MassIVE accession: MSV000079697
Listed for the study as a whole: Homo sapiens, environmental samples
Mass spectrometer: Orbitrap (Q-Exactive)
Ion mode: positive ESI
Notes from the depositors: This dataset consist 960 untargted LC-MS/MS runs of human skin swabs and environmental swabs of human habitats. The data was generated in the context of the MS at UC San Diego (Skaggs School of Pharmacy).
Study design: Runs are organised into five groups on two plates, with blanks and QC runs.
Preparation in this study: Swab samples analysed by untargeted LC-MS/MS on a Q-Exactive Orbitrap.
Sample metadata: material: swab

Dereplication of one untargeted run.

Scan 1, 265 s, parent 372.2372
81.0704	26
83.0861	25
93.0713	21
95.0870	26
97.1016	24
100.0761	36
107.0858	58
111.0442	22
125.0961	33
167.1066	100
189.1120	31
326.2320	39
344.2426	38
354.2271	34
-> Peaks explained: 326.2320 C18H32NO4+, 167.1066 C10H15O2+, 107.0858 C8H11+. Ion formula C19H34NO6+; adduct and structure open.

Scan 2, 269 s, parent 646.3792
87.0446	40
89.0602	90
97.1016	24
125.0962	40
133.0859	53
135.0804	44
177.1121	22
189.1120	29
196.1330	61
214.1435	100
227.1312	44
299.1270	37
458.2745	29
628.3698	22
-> Peaks explained: 214.1435 C11H20NO3+, 196.1330 C11H18NO2+, 135.0804 C9H11O+, 89.0602 C4H9O2+. Ion formula C32H56NO12+; adduct and structure open.

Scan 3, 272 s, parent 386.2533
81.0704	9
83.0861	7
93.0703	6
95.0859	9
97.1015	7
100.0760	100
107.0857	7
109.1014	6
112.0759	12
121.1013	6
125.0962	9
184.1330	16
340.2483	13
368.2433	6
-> C20H36NO6+; most likely C20H35NO6 as [M+H]+. No structure assigned.

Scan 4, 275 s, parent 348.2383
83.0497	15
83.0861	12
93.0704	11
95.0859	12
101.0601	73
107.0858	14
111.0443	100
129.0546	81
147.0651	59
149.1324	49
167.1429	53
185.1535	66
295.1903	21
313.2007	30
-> Peaks explained: 185.1535 C11H21O2+, 167.1429 C11H19O+, 147.0651 C6H11O4+, 129.0546 C6H9O3+, 111.0443 C6H7O2+, 101.0601 C5H9O2+. C17H34NO6+; most likely C17H30O6 as [M+NH4]+. No structure assigned. Likely class: Fatty Acyls.
Ranked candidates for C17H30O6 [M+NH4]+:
  O=C(O)CCCCCCCCCCOC(=O)CCCCC(=O)O (in silico), p=0.13
  not listed, p=0.87

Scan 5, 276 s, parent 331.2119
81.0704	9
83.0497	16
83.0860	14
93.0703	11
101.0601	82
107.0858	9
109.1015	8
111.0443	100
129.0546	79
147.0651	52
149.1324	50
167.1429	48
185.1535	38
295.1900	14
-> C17H31O6+; most likely C17H30O6 as [M+H]+. No structure assigned.
Ranked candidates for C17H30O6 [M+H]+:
  O=C(O)CCCCCCCCCCOC(=O)CCCCC(=O)O (in silico), p=0.08
  CCCCCCCCC(CC(=O)O)OC(=O)CCCCC(=O)O (in silico), p=0.03
  not listed, p=0.89

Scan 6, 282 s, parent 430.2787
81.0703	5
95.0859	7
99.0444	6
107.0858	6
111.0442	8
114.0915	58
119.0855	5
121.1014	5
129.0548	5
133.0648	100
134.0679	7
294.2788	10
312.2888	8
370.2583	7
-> Fragment formulas: 294.2788 C19H36NO+, 133.0648 C9H9O+, 114.0915 C6H12NO+. Tentative composition C22H40NO7+.

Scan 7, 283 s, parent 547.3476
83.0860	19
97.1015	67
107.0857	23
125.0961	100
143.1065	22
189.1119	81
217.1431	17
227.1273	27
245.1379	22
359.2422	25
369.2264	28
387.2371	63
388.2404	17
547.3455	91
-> Assigned ions: 387.2371 C20H35O7+, 189.1119 C9H17O4+, 97.1015 C7H13+. C28H51O10+; most likely C28H50O10 as [M+H]+. No structure assigned.

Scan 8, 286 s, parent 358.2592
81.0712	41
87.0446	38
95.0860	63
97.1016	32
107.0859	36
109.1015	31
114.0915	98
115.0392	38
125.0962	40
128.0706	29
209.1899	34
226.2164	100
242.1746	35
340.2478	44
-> C19H36NO5+; most likely C19H35NO5 as [M+H]+. No structure assigned.
